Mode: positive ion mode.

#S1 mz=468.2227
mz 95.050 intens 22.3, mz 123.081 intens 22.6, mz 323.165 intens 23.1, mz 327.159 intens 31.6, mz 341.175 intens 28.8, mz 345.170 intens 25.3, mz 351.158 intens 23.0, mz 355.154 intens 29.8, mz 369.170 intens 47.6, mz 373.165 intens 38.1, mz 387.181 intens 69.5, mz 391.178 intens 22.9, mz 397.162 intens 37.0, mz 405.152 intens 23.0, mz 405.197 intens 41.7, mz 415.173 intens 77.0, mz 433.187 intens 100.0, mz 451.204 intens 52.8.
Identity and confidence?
Ion C23H34NO9+, likely [M+NH4]+ of C23H30O9; structure open. (p = 0.91). RT = 6.4 min.
Assigned peaks: m/z 95.050 C6H7O+; m/z 123.081 C8H11O+; m/z 323.165 C21H23O3+; m/z 341.175 C21H25O4+; m/z 345.170 C20H25O5+; m/z 355.154 C21H23O5+; m/z 369.170 C22H25O5+ loss of CH9NO4; m/z 373.165 C21H25O6+ loss of C2H9NO3; m/z 387.181 C22H27O6+ loss of CH7NO3; m/z 391.178 C21H27O7+ loss of C2H7NO2; m/z 433.187 C23H29O8+ loss of H2O + NH3

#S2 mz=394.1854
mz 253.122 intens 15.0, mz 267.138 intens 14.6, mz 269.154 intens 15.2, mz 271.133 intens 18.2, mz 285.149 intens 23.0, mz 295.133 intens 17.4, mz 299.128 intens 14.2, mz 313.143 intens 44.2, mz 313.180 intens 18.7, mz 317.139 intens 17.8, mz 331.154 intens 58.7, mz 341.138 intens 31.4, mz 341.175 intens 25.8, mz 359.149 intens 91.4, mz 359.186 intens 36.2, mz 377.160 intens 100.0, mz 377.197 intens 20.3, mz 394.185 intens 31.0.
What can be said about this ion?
Ion C20H28NO7+, likely [M+NH4]+ of C20H24O7; structure open. (p = 0.98). RT = 6.4 min.
Assigned peaks: m/z 267.138 C18H19O2+; m/z 269.154 C18H21O2+; m/z 271.133 C17H19O3+; m/z 285.149 C18H21O3+; m/z 317.139 C18H21O5+ loss of C2H7NO2; m/z 331.154 C19H23O5+ loss of CH5NO2; m/z 377.160 C20H25O7+ loss of NH3; m/z 394.185 C20H28NO7+ (precursor)

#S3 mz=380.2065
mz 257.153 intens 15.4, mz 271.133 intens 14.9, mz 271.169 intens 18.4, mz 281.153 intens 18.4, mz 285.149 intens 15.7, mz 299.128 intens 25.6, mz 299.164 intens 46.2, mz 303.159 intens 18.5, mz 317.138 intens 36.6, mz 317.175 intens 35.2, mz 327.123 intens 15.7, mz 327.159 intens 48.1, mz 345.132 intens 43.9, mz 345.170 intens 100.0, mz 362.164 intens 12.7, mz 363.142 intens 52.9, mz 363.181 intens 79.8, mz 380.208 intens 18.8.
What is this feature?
Ion C20H30NO6+, likely [M+NH4]+ of C20H26O6; structure open. (p = 0.96). RT = 6.4 min.
Assigned peaks: m/z 271.133 C17H19O3+; m/z 271.169 C18H23O2+; m/z 285.149 C18H21O3+ loss of C2H9NO3; m/z 299.128 C18H19O4+ loss of C2H11NO2; m/z 303.159 C18H23O4+ loss of C2H7NO2; m/z 317.175 C19H25O4+ loss of CH5NO2; m/z 327.159 C20H23O4+ loss of 2 H2O + NH3; m/z 345.170 C20H25O5+ loss of H2O + NH3; m/z 363.181 C20H27O6+ loss of NH3; m/z 380.208 C20H30NO6+ (precursor)

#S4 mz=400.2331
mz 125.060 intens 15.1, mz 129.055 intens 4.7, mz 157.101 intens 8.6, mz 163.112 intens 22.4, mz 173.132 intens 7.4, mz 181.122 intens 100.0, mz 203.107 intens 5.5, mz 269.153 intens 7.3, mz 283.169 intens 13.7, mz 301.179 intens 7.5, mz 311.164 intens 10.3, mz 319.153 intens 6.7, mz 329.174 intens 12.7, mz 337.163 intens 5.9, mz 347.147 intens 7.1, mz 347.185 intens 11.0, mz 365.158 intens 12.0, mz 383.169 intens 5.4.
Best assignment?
Ion formula C20H34NO7+; adduct and structure open. Another ion of the same compound would help confirm this. (p = 0.91). RT = 6.4 min.
Assigned peaks: m/z 125.060 C7H9O2+; m/z 129.055 C6H9O3+; m/z 157.101 C12H13+; m/z 163.112 C11H15O+; m/z 173.132 C13H17+; m/z 181.122 C11H17O2+; m/z 203.107 C13H15O2+

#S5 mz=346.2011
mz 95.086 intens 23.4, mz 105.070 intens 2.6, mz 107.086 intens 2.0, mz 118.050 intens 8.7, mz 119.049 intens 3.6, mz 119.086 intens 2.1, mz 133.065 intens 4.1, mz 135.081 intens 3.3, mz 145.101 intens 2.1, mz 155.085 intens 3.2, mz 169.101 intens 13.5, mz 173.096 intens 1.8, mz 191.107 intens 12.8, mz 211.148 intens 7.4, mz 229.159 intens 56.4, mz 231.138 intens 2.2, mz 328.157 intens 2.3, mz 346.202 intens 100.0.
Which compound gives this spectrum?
Ion formula C20H28NO4+; adduct and structure open. (p = 0.99). RT = 6.5 min.
Assigned peaks: m/z 95.086 C7H11+; m/z 105.070 C8H9+; m/z 118.050 C4H8NO3+; m/z 119.049 C8H7O+; m/z 133.065 C9H9O+; m/z 135.081 C9H11O+; m/z 155.085 C12H11+; m/z 169.101 C13H13+; m/z 191.107 C12H15O2+; m/z 211.148 C16H19+; m/z 229.159 C16H21O+; m/z 346.202 C20H28NO4+ (precursor)

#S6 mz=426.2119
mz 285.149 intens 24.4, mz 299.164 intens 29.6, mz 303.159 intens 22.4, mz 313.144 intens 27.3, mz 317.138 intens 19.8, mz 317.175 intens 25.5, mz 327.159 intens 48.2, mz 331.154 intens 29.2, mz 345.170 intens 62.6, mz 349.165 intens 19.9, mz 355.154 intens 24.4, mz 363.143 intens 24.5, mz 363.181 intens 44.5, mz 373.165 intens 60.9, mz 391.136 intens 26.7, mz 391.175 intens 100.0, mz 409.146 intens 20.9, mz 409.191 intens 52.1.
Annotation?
Ion C21H32NO8+, likely [M+NH4]+ of C21H28O8; structure open. (p = 0.95). RT = 6.5 min.
Assigned peaks: m/z 285.149 C18H21O3+; m/z 299.164 C19H23O3+; m/z 303.159 C18H23O4+; m/z 313.144 C19H21O4+; m/z 317.138 C18H21O5+; m/z 317.175 C19H25O4+; m/z 327.159 C20H23O4+ loss of CH9NO4; m/z 331.154 C19H23O5+ loss of C2H9NO3; m/z 345.170 C20H25O5+ loss of CH7NO3; m/z 349.165 C19H25O6+ loss of C2H7NO2; m/z 355.154 C21H23O5+ loss of H9NO3; m/z 363.181 C20H27O6+ loss of CH5NO2; m/z 391.175 C21H27O7+ loss of H2O + NH3

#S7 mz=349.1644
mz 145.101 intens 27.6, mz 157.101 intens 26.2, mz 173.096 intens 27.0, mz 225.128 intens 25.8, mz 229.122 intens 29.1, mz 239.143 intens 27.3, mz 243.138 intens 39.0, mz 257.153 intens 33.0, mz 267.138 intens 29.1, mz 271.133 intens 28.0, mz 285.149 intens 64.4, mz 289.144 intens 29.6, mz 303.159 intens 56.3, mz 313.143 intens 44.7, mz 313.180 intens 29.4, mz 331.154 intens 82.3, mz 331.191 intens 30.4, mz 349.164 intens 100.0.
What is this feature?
Ion formula C19H25O6+; adduct and structure open. (p = 1.00). RT = 6.5 min.
Assigned peaks: m/z 157.101 C12H13+; m/z 173.096 C12H13O+; m/z 225.128 C16H17O+; m/z 229.122 C15H17O2+; m/z 239.143 C17H19O+; m/z 243.138 C16H19O2+; m/z 267.138 C18H19O2+ loss of CH6O4; m/z 271.133 C17H19O3+ loss of C2H6O3; m/z 285.149 C18H21O3+ loss of CH2O2 + H2O; m/z 289.144 C17H21O4+ loss of C2H4O2; m/z 303.159 C18H23O4+ loss of CH2O2; m/z 331.154 C19H23O5+ loss of H2O; m/z 349.164 C19H25O6+ (precursor)

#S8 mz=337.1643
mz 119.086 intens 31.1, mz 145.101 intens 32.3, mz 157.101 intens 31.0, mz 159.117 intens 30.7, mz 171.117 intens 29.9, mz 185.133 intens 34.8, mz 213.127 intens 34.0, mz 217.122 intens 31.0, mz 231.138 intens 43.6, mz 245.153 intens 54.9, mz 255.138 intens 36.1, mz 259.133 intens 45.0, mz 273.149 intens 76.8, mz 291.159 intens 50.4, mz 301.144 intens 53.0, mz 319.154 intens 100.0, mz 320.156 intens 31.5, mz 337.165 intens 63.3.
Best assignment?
Ion C18H25O6+, likely [M+H]+ of C18H24O6; structure open. (p = 0.96). RT = 6.6 min.
Assigned peaks: m/z 119.086 C9H11+; m/z 157.101 C12H13+; m/z 159.117 C12H15+; m/z 171.117 C13H15+; m/z 185.133 C14H17+; m/z 213.127 C15H17O+; m/z 217.122 C14H17O2+; m/z 245.153 C16H21O2+ loss of C2H4O4; m/z 255.138 C17H19O2+ loss of CH6O4; m/z 259.133 C16H19O3+ loss of C2H6O3; m/z 273.149 C17H21O3+ loss of CH2O2 + H2O; m/z 291.159 C17H23O4+ loss of CH2O2; m/z 301.144 C18H21O4+ loss of 2 H2O; m/z 319.154 C18H23O5+ loss of H2O; m/z 337.165 C18H25O6+ (precursor)

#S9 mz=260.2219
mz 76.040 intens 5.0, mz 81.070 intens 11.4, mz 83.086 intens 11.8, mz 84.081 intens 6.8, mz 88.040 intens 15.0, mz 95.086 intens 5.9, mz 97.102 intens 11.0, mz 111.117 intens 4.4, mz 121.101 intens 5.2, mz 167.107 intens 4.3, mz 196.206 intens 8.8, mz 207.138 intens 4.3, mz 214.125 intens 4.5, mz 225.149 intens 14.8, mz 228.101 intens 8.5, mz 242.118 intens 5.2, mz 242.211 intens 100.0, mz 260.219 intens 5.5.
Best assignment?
Ion C14H30NO3+, likely [M+H]+ of C14H29NO3; structure open. Class: Carboxylic acids and derivatives. (p = 0.95). RT = 6.6 min.
Assigned peaks: m/z 76.040 C2H6NO2+; m/z 81.070 C6H9+; m/z 83.086 C6H11+; m/z 84.081 C5H10N+; m/z 88.040 C3H6NO2+; m/z 95.086 C7H11+; m/z 97.102 C7H13+; m/z 111.117 C8H15+; m/z 196.206 C13H26N+ loss of CH2O2 + H2O; m/z 242.211 C14H28NO2+ loss of H2O
Chance of each structure for C14H29NO3 [M+H]+: 0.20 2-(2-hydroxydodecylamino)acetic acid, CCCCCCCCCCC(O)CNCC(=O)O; 0.80 not listed

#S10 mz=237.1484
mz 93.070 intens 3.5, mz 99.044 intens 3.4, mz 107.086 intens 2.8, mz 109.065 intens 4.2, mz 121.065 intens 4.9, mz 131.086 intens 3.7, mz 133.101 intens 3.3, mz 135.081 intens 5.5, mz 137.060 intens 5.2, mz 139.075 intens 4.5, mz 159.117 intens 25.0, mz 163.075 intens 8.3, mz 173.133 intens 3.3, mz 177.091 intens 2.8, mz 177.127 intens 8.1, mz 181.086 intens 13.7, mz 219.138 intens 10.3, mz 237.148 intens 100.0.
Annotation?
Ion C14H21O3+, likely [M+H]+ of C14H20O3; structure open. (p = 0.90). RT = 6.6 min.
Assigned peaks: m/z 93.070 C7H9+; m/z 99.044 C5H7O2+; m/z 107.086 C8H11+; m/z 109.065 C7H9O+; m/z 121.065 C8H9O+; m/z 131.086 C10H11+; m/z 135.081 C9H11O+; m/z 137.060 C8H9O2+; m/z 139.075 C8H11O2+ loss of C6H10O; m/z 159.117 C12H15+ loss of C2H6O3; m/z 163.075 C10H11O2+ loss of C4H10O; m/z 173.133 C13H17+ loss of CH2O2 + H2O; m/z 177.091 C11H13O2+ loss of C3H8O; m/z 177.127 C12H17O+ loss of C2H4O2; m/z 181.086 C10H13O3+ loss of C4H8; m/z 219.138 C14H19O2+ loss of H2O; m/z 237.148 C14H21O3+ (precursor)

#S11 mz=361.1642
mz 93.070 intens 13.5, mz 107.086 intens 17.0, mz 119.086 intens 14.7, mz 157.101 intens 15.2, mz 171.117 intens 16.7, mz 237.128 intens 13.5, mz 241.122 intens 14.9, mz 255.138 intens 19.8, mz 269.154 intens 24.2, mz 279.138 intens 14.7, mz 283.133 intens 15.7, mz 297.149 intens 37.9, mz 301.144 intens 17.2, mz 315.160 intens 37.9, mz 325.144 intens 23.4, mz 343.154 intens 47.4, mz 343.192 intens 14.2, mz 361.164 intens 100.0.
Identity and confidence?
Ion formula C20H25O6+; adduct and structure open. (p = 1.00). RT = 6.7 min.
Assigned peaks: m/z 93.070 C7H9+; m/z 107.086 C8H11+; m/z 119.086 C9H11+; m/z 157.101 C12H13+; m/z 171.117 C13H15+; m/z 237.128 C17H17O+; m/z 241.122 C16H17O2+; m/z 255.138 C17H19O2+; m/z 269.154 C18H21O2+ loss of C2H4O4; m/z 279.138 C19H19O2+ loss of CH6O4; m/z 283.133 C18H19O3+ loss of C2H6O3; m/z 297.149 C19H21O3+ loss of CH2O2 + H2O; m/z 301.144 C18H21O4+ loss of C2H4O2; m/z 315.160 C19H23O4+ loss of CH2O2; m/z 325.144 C20H21O4+ loss of 2 H2O; m/z 343.154 C20H23O5+ loss of H2O; m/z 361.164 C20H25O6+ (precursor)

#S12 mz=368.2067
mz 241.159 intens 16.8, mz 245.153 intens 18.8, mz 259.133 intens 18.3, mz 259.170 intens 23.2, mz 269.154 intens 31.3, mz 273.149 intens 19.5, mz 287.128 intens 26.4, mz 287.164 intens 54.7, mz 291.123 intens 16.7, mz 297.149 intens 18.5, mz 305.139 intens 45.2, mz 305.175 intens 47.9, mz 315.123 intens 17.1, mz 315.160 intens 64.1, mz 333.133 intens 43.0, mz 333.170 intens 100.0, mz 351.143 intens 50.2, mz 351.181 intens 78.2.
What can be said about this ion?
Ion C19H30NO6+, likely [M+NH4]+ of C19H26O6; structure open. (p = 0.99). RT = 6.7 min.
Assigned peaks: m/z 241.159 C17H21O+; m/z 259.133 C16H19O3+; m/z 259.170 C17H23O2+; m/z 269.154 C18H21O2+ loss of CH9NO4; m/z 273.149 C17H21O3+ loss of C2H9NO3; m/z 287.128 C17H19O4+ loss of C2H11NO2; m/z 287.164 C18H23O3+ loss of CH7NO3; m/z 291.123 C16H19O5+ loss of C3H11NO; m/z 297.149 C19H21O3+ loss of H9NO3; m/z 305.139 C17H21O5+ loss of C2H9NO; m/z 305.175 C18H25O4+ loss of CH5NO2; m/z 315.160 C19H23O4+ loss of 2 H2O + NH3; m/z 333.170 C19H25O5+ loss of H2O + NH3; m/z 351.181 C19H27O6+ loss of NH3

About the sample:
Source given for the study: environmental samples
MS platform: Q Exactive
Study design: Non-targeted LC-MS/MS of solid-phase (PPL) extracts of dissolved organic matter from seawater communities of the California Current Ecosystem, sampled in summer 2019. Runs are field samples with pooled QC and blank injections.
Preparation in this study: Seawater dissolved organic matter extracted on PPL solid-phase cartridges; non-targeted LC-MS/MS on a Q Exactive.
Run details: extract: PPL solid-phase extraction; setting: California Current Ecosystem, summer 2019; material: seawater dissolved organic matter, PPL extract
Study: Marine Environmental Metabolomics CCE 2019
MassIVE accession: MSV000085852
